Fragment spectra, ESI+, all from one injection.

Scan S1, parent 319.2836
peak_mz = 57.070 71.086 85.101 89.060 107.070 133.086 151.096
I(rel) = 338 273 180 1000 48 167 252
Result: Triethylene Glycol Monododecyl Ether, C18H38O4, [M+H]+, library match (level 2). SMILES CCCCCCCCCCCCOCCOCCOCCO Chain, branch and double-bond positions are not determined. Observed at 5.0 min.
Peak assignments: 57.070 C4H9+; 71.086 C5H11+; 85.101 C6H13+; 107.070 C4H11O3+; 151.096 C6H15O4+

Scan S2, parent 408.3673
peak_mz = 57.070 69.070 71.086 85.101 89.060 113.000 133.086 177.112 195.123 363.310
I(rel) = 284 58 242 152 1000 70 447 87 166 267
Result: C22H50NO5+; most likely C22H46O5 as [M+NH4]+. No structure assigned. Estimated probability 0.95. Observed at 5.0 min.
Peak assignments: 57.070 C4H9+; 69.070 C5H9+; 71.086 C5H11+; 85.101 C6H13+; 195.123 C8H19O5+; 363.310 C20H43O5+
Structure candidates for C22H46O5 [M+NH4]+, most likely first: 2-[2-[2-(2-tetradecoxyethoxy)ethoxy]ethoxy]ethanol, CCCCCCCCCCCCCCOCCOCCOCCOCCO (0.53); something else (0.47)

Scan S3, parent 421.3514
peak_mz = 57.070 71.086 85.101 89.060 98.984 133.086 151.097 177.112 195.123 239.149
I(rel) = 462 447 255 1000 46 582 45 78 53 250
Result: C23H49O6+; most likely C23H48O6 as [M+H]+. No structure assigned. Estimated probability 0.98. Observed at 5.0 min.
Peak assignments: 57.070 C4H9+; 71.086 C5H11+; 85.101 C6H13+; 151.097 C6H15O4+; 195.123 C8H19O5+; 239.149 C10H23O6+
Structure candidates for C23H48O6 [M+H]+, most likely first: 2-[2-[2-[2-(2-tridecoxyethoxy)ethoxy]ethoxy]ethoxy]ethanol, CCCCCCCCCCCCCOCCOCCOCCOCCOCCO (0.48); something else (0.52)

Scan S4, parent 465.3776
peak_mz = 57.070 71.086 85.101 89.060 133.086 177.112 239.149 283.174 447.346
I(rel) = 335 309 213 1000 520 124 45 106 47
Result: C25H53O7+; most likely C25H52O7 as [M+H]+. No structure assigned. Class: Organooxygen compounds. Estimated probability 0.97. Observed at 5.0 min.
Peak assignments: 57.070 C4H9+; 71.086 C5H11+; 85.101 C6H13+; 239.149 C10H23O6+; 283.174 C12H27O7+
Structure candidates for C25H52O7 [M+H]+, most likely first: CCCCCCCCCCCCCOCCOCCOCCOCCOCCOCCO (0.30); CC(C)CCCCCCCCCCOCCOCCOCCOCCOCCOCCO (0.12); something else (0.58)

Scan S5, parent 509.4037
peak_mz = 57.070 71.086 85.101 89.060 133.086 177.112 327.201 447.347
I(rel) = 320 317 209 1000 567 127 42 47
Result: C27H57O8+; most likely C27H56O8 as [M+H]+. No structure assigned. Estimated probability 0.99. Observed at 5.0 min.
Peak assignments: 57.070 C4H9+; 71.086 C5H11+; 85.101 C6H13+; 327.201 C14H31O8+
Structure candidates for C27H56O8 [M+H]+, most likely first: CCCCCCCCCCCCCOCCOCCOCCOCCOCCOCCOCCO (0.30); CC(C)CCCCCCCCCCOCCOCCOCCOCCOCCOCCOCCO (0.10); something else (0.60)

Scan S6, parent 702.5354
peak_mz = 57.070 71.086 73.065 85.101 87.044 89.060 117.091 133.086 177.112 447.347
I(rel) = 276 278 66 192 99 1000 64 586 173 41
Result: C35H76NO12+; most likely C35H72O12 as [M+NH4]+. No structure assigned. Class: Organooxygen compounds. Estimated probability 0.96. Observed at 5.0 min.
Peak assignments: 57.070 C4H9+; 71.086 C5H11+; 73.065 C4H9O+; 85.101 C6H13+; 87.044 C4H7O2+; 89.060 C4H9O2+; 117.091 C6H13O2+; 133.086 C6H13O3+; 177.112 C8H17O4+
Structure candidates for C35H72O12 [M+NH4]+, most likely first: CCCCCCCCCCCCCOCCOCCOCCOCCOCCOCCOCCOCCOCCOCCOCCO (0.30); CC(C)CCCCCCCCCCOCCOCCOCCOCCOCCOCCOCCOCCOCCOCCOCCO (0.08); something else (0.62)

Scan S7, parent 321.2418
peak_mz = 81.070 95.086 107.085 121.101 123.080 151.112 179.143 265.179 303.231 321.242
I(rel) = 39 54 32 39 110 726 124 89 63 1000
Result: Composition C20H33O3+; not identified further. Estimated probability 1.00. Observed at 5.0 min.
Peak assignments: 81.070 C6H9+; 95.086 C7H11+; 107.085 C8H11+; 121.101 C9H13+; 123.080 C8H11O+; 151.112 C10H15O+; 179.143 C12H19O+; 265.179 C16H25O3+; 303.231 C20H31O2+; 321.242 precursor

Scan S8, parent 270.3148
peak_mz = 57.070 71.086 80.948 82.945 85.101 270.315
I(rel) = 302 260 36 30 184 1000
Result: Composition C18H40N+; not identified further. Estimated probability 1.00. Observed at 5.1 min.
Peak assignments: 57.070 C4H9+; 71.086 C5H11+; 85.101 C6H13+; 270.315 precursor

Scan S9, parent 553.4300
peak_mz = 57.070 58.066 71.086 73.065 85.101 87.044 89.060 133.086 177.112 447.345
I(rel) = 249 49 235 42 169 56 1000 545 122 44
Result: C29H61O9+; most likely C29H60O9 as [M+H]+. No structure assigned. Estimated probability 0.99. Observed at 5.1 min.
Peak assignments: 57.070 C4H9+; 71.086 C5H11+; 73.065 C4H9O+; 85.101 C6H13+; 87.044 C4H7O2+; 89.060 C4H9O2+; 133.086 C6H13O3+; 177.112 C8H17O4+
Structure candidates for C29H60O9 [M+H]+, most likely first: CCCCCCCCCCCCCOCCOCCOCCOCCOCCOCCOCCOCCO (0.27); CCCCCCC(C)CCCCCOCCOCCOCCOCCOCCOCCOCCOCCO (in silico) (0.03); something else (0.70)

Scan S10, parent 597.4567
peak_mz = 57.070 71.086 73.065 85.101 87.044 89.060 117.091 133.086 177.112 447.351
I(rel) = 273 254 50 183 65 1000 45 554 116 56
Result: C31H65O10+; most likely C31H64O10 as [M+H]+. No structure assigned. Estimated probability 0.99. Observed at 5.1 min.
Peak assignments: 57.070 C4H9+; 71.086 C5H11+; 73.065 C4H9O+; 85.101 C6H13+; 87.044 C4H7O2+; 89.060 C4H9O2+; 117.091 C6H13O2+; 133.086 C6H13O3+; 177.112 C8H17O4+
Structure candidates for C31H64O10 [M+H]+, most likely first: CCCCCCCCCCCCCOCCOCCOCCOCCOCCOCCOCCOCCOCCO (0.29); CC(C)CCCCCCCCCCOCCOCCOCCOCCOCCOCCOCCOCCOCCO (0.06); CCCCCCCCCCC(C)COCCOCCOCCOCCOCCOCCOCCOCCOCCO (0.03); something else (0.62)

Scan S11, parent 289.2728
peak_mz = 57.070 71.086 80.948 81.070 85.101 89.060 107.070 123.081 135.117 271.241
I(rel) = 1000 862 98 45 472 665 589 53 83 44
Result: C17H37O3+; most likely C17H36O3 as [M+H]+. No structure assigned. Estimated probability 0.97. Observed at 5.1 min.
Peak assignments: 57.070 C4H9+; 71.086 C5H11+; 81.070 C6H9+; 85.101 C6H13+; 107.070 C4H11O3+; 135.117 C10H15+
Structure candidates for C17H36O3 [M+H]+, most likely first: 2-(2-tridecoxyethoxy)ethanol, CCCCCCCCCCCCCOCCOCCO (0.27); something else (0.73)

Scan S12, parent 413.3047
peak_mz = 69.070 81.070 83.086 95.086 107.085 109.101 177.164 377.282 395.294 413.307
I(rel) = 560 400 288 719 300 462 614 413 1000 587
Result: Composition C27H41O3+; not identified further. Estimated probability 1.00. Observed at 5.1 min.
Peak assignments: 69.070 C5H9+; 81.070 C6H9+; 83.086 C6H11+; 95.086 C7H11+; 107.085 C8H11+; 109.101 C8H13+; 177.164 C13H21+; 377.282 C27H37O+; 395.294 C27H39O2+; 413.307 precursor

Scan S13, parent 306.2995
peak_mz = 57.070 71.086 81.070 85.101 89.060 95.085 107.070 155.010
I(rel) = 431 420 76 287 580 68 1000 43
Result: C17H40NO3+; most likely C17H36O3 as [M+NH4]+. No structure assigned. Class: Organooxygen compounds. Estimated probability 0.97. Observed at 5.1 min.
Peak assignments: 57.070 C4H9+; 71.086 C5H11+; 81.070 C6H9+; 85.101 C6H13+; 95.085 C7H11+; 107.070 C4H11O3+
Structure candidates for C17H36O3 [M+NH4]+, most likely first: 2-(2-tridecoxyethoxy)ethanol, CCCCCCCCCCCCCOCCOCCO (0.16); something else (0.84)

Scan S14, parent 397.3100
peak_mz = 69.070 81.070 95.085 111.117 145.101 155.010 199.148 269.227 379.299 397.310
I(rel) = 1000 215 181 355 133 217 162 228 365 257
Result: Composition C27H41O2+; not identified further. Possibly formed in the source. Estimated probability 1.00. Observed at 5.2 min.
Peak assignments: 69.070 C5H9+; 81.070 C6H9+; 95.085 C7H11+; 111.117 C8H15+; 145.101 C11H13+; 199.148 C15H19+; 269.227 C20H29+; 379.299 C27H39O+; 397.310 precursor

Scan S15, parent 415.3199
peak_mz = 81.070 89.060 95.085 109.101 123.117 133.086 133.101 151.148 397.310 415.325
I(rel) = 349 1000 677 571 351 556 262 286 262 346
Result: Composition C27H43O3+; not identified further. Estimated probability 1.00. Observed at 5.2 min.
Peak assignments: 81.070 C6H9+; 95.085 C7H11+; 109.101 C8H13+; 123.117 C9H15+; 133.101 C10H13+; 151.148 C11H19+; 397.310 C27H41O2+; 415.325 precursor

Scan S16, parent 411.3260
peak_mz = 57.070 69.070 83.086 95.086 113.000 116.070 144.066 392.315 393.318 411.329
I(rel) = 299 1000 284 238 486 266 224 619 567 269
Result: Composition C28H43O2+; not identified further. Estimated probability 1.00. Observed at 5.3 min.
Peak assignments: 57.070 C4H9+; 69.070 C5H9+; 83.086 C6H11+; 95.086 C7H11+; 411.329 precursor

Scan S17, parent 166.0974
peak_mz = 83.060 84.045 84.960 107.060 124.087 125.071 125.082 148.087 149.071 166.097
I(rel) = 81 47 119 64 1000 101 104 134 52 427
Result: Composition C8H12N3O+; not identified further. Estimated probability 0.99. Observed at 5.3 min.
Peak assignments: 83.060 C4H7N2+; 84.045 C4H6NO+; 107.060 C6H7N2+; 124.087 C6H10N3+; 125.071 C6H9N2O+; 148.087 C8H10N3+; 149.071 C8H9N2O+; 166.097 precursor

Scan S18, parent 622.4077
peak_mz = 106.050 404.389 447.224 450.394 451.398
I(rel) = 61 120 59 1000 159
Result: Unassigned. Observed at 5.3 min.

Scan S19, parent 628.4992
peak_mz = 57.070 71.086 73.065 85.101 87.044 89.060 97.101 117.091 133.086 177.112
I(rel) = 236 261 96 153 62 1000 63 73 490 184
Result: Level 3: related to the [M+NH4]+ ion of Polidocanol, CCCCCCCCCCCCOCCOCCOCCOCCOCCOCCOCCOCCOCCO, with +C2H4 (+28.0313 Da). Formula C32H66O10, [M+NH4]+. Most simply C2H4 more (chain two carbons longer, or two methyls), position undetermined. Observed at 5.4 min.
Peak assignments: 57.070 C4H9+; 71.086 C5H11+; 73.065 C4H9O+; 85.101 C6H13+; 87.044 C4H7O2+; 89.060 C4H9O2+; 97.101 C7H13+; 117.091 C6H13O2+; 133.086 C6H13O3+; 177.112 C8H17O4+

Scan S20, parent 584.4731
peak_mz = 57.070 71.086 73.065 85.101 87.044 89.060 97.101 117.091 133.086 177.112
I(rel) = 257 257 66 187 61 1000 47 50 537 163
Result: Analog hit: Polidocanol | CCCCCCCCCCCCOCCOCCOCCOCCOCCOCCOCCOCCOCCO | [M+NH4]+ | delta -15.9949 | -O. Likely C30H62O9, observed as [M+NH4]+. Likely change: one oxygen fewer (a deoxy form). The link is tentative. Observed at 5.4 min.
Peak assignments: 57.070 C4H9+; 71.086 C5H11+; 73.065 C4H9O+; 85.101 C6H13+; 87.044 C4H7O2+; 89.060 C4H9O2+; 97.101 C7H13+; 117.091 C6H13O2+; 133.086 C6H13O3+; 177.112 C8H17O4+

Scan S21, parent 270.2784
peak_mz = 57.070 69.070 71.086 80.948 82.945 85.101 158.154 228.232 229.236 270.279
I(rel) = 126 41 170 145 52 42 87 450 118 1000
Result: C17H36NO+; most likely C17H35NO as [M+H]+. No structure assigned. Estimated probability 0.92. Observed at 5.4 min.
Peak assignments: 57.070 C4H9+; 69.070 C5H9+; 71.086 C5H11+; 85.101 C6H13+; 158.154 C9H20NO+; 228.232 C14H30NO+; 270.279 precursor

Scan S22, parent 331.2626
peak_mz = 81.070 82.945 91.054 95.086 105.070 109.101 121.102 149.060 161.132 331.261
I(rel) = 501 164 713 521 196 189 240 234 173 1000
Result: Composition C22H35O2+; not identified further. Estimated probability 1.00. Observed at 5.4 min.
Peak assignments: 81.070 C6H9+; 91.054 C7H7+; 95.086 C7H11+; 105.070 C8H9+; 109.101 C8H13+; 121.102 C9H13+; 149.060 C9H9O2+; 161.132 C12H17+; 331.261 precursor

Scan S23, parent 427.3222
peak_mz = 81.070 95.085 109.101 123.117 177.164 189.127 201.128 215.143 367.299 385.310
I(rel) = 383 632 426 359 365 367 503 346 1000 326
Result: Composition C28H43O3+; not identified further. Estimated probability 0.99. Observed at 5.6 min.
Peak assignments: 81.070 C6H9+; 95.085 C7H11+; 109.101 C8H13+; 123.117 C9H15+; 177.164 C13H21+; 189.127 C13H17O+; 201.128 C14H17O+; 215.143 C15H19O+; 367.299 C26H39O+; 385.310 C26H41O2+

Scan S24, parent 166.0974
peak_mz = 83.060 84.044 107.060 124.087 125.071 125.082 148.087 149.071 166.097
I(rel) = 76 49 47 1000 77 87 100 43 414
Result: Composition C8H12N3O+; not identified further. Estimated probability 0.99. Observed at 5.6 min.
Peak assignments: 83.060 C4H7N2+; 84.044 C4H6NO+; 107.060 C6H7N2+; 124.087 C6H10N3+; 125.071 C6H9N2O+; 148.087 C8H10N3+; 149.071 C8H9N2O+; 166.097 precursor

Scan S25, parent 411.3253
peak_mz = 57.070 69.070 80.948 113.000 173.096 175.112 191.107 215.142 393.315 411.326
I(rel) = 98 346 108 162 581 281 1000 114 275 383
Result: C28H43O2+; most likely C28H42O2 as [M+H]+. No structure assigned. Estimated probability 0.87. Observed at 5.7 min.
Peak assignments: 57.070 C4H9+; 69.070 C5H9+; 173.096 C12H13O+; 175.112 C12H15O+; 191.107 C12H15O2+; 215.142 C15H19O+; 393.315 C28H41O+; 411.326 precursor
Structure candidates, most likely first: CC(C)C(C)C=CC(C)C1CCC2C3=C(CCC21C)C1(C)CCC(O)CC1=CC3=O as [M+H]+ (0.44); Ergosterol peroxide, CC(C)C(C)C=CC(C)C1CCC2C1(C)CCC1C23C=CC2(CC(O)CCC12C)OO3 as [M+H-H2O]+ (0.04); something else (0.52)

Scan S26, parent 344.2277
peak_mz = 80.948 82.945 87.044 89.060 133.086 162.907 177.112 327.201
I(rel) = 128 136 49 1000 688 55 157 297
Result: heptaethylene glycol, OCCOCCOCCOCCOCCOCCOCCO; C14H30O8, [M+NH4]+. No standard was run. Class: Organooxygen compounds. Estimated probability 0.95. Observed at 5.7 min.
Peak assignments: 87.044 C4H7O2+; 89.060 C4H9O2+ (*CCOCCO); 133.086 C6H13O3+ (*CCOCCOCCO); 177.112 C8H17O4+ (*CCOCCOCCOCCO); 327.201 C14H31O8+
Structure candidates for C14H30O8 [M+NH4]+, most likely first: heptaethylene glycol, OCCOCCOCCOCCOCCOCCOCCO (0.95); something else (0.05)

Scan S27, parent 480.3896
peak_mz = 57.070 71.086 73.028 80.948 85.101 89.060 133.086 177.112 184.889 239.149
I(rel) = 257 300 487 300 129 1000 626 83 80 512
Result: C25H54NO7+; most likely C25H50O7 as [M+NH4]+. No structure assigned. Estimated probability 0.94. Observed at 5.8 min.
Peak assignments: 57.070 C4H9+; 71.086 C5H11+; 73.028 C3H5O2+; 85.101 C6H13+; 239.149 C10H23O6+
Structure candidates for C25H50O7 [M+NH4]+, most likely first: CCCCCCCCCCCCCCOCCOCCOCCOCCOCCOC=O (in silico) (0.11); CCCCCCCCCCCCCOCCOCCOCCOCCOCCOC(C)=O (0.05); something else (0.84)

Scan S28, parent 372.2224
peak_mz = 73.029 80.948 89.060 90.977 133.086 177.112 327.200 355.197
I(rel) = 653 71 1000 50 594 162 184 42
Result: C15H34NO9+; most likely C15H30O9 as [M+NH4]+. No structure assigned. Estimated probability 0.99. Observed at 5.8 min.
Peak assignments: 73.029 C3H5O2+; 89.060 C4H9O2+; 133.086 C6H13O3+; 177.112 C8H17O4+; 327.200 C14H31O8+; 355.197 C15H31O9+
Structure candidates for C15H30O9 [M+NH4]+, most likely first: O=COCCOCCOCCOCCOCCOCCOCCO (in silico) (0.22); O=C(O)CCOCCOCCOCCOCCOCCOCCO (0.05); something else (0.73)

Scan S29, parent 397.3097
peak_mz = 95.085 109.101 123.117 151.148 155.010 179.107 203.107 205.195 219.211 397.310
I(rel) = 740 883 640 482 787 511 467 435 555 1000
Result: Composition C27H41O2+; not identified further. Estimated probability 1.00. Observed at 5.8 min.
Peak assignments: 95.085 C7H11+; 109.101 C8H13+; 123.117 C9H15+; 151.148 C11H19+; 179.107 C11H15O2+; 203.107 C13H15O2+; 205.195 C15H25+; 219.211 C16H27+; 397.310 precursor

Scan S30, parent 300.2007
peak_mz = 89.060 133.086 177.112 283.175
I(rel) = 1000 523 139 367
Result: Hexaethylene glycol, OCCOCCOCCOCCOCCOCCO; C12H26O7, [M+NH4]+. No standard was run. Estimated probability 0.94. Observed at 5.9 min.
Peak assignments: 89.060 C4H9O2+ (*CCOCCO); 133.086 C6H13O3+ (*CCOCCOCCO); 283.175 C12H27O7+
Structure candidates for C12H26O7 [M+NH4]+, most likely first: Hexaethylene glycol, OCCOCCOCCOCCOCCOCCO (0.94); something else (0.06)

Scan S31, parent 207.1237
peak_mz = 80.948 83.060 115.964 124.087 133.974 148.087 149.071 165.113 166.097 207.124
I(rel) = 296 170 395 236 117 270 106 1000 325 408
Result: Composition C10H15N4O+; not identified further. Estimated probability 1.00. Observed at 5.9 min.
Peak assignments: 83.060 C4H7N2+; 124.087 C6H10N3+; 148.087 C8H10N3+; 149.071 C8H9N2O+; 165.113 C8H13N4+; 166.097 C8H12N3O+; 207.124 precursor

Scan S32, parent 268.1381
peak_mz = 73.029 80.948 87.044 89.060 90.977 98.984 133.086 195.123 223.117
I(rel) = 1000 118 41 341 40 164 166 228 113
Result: C10H22NO7+; most likely C10H18O7 as [M+NH4]+. No structure assigned. Estimated probability 0.97. Observed at 5.9 min.
Peak assignments: 73.029 C3H5O2+; 87.044 C4H7O2+; 89.060 C4H9O2+; 133.086 C6H13O3+; 195.123 C8H19O5+; 223.117 C9H19O6+
Structure candidates for C10H18O7 [M+NH4]+, most likely first: 2-[2-[2-(2-formyloxyethoxy)ethoxy]ethoxy]ethyl formate, O=COCCOCCOCCOCCOC=O (0.44); O=CC(=O)OCCOCCOCCOCCO (in silico) (0.06); something else (0.50)

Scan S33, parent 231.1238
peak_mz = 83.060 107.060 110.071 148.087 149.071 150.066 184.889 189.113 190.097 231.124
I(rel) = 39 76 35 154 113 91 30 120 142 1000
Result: Composition C12H15N4O+; not identified further. Estimated probability 0.99. Observed at 5.9 min.
Peak assignments: 83.060 C4H7N2+; 107.060 C6H7N2+; 110.071 C5H8N3+; 148.087 C8H10N3+; 149.071 C8H9N2O+; 150.066 C7H8N3O+; 189.113 C10H13N4+; 190.097 C10H12N3O+; 231.124 precursor

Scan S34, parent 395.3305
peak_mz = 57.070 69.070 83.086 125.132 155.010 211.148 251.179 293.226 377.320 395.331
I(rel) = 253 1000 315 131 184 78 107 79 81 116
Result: Composition C28H43O+; not identified further. Estimated probability 1.00. Observed at 5.9 min.
Peak assignments: 57.070 C4H9+; 69.070 C5H9+; 83.086 C6H11+; 125.132 C9H17+; 211.148 C16H19+; 251.179 C19H23+; 293.226 C22H29+; 377.320 C28H41+; 395.331 precursor

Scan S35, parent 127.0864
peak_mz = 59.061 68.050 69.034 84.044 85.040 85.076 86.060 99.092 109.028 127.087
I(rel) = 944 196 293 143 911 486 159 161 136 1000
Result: Composition C6H11N2O+; not identified further. Estimated probability 1.00. Observed at 5.9 min.
Peak assignments: 59.061 C2H7N2+; 68.050 C4H6N+; 69.034 C4H5O+; 84.044 C4H6NO+; 85.040 C3H5N2O+; 85.076 C4H9N2+; 86.060 C4H8NO+; 99.092 C5H11N2+; 127.087 precursor

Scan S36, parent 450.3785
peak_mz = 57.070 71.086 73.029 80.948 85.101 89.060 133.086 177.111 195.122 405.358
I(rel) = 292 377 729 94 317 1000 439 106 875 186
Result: C24H52NO6+; most likely C24H48O6 as [M+NH4]+. No structure assigned. Estimated probability 0.98. Observed at 5.9 min.
Peak assignments: 57.070 C4H9+; 71.086 C5H11+; 73.029 C3H5O2+; 85.101 C6H13+; 195.122 C8H19O5+; 405.358 C23H49O5+
Structure candidates for C24H48O6 [M+NH4]+, most likely first: CCCCCCCCCCCCCCCOCCOCCOCCOCCOC=O (in silico) (0.20); something else (0.80)

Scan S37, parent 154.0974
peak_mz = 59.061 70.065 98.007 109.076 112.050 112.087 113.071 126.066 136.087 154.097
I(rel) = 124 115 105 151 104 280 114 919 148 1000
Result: C7H12N3O+; most likely C7H11N3O as [M+H]+. No structure assigned. Estimated probability 0.85. Observed at 6.0 min.
Peak assignments: 59.061 C2H7N2+; 70.065 C4H8N+; 109.076 C6H9N2+; 112.050 C4H6N3O+; 112.087 C5H10N3+; 113.071 C5H9N2O+; 126.066 C5H8N3O+; 136.087 C7H10N3+; 154.097 precursor
Structure candidates for C7H11N3O [M+H]+, most likely first: N-Acetylhistamine, CC(=O)NCCc1c[nH]cn1 (0.23); something else (0.77)

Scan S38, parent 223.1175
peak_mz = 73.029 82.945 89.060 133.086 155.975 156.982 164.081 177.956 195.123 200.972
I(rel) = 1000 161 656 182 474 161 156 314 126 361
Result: C9H19O6+; most likely C9H18O6 as [M+H]+. No structure assigned. Estimated probability 0.93. Observed at 6.0 min.
Peak assignments: 73.029 C3H5O2+; 89.060 C4H9O2+; 133.086 C6H13O3+; 195.123 C8H19O5+
Structure candidates for C9H18O6 [M+H]+, most likely first: 2-[2-[2-(2-hydroxyethoxy)ethoxy]ethoxy]ethyl formate, O=COCCOCCOCCOCCO (0.62); something else (0.38)

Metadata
Source given for the study: environmental samples
Acquired on: Q Exactive
Study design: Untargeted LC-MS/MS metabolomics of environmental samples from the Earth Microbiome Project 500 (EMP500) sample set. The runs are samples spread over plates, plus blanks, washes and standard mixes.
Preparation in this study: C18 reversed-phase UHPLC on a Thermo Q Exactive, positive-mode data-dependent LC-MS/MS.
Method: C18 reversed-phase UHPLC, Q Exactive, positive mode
Dataset: EMP 500 Metabolomics
Keywords: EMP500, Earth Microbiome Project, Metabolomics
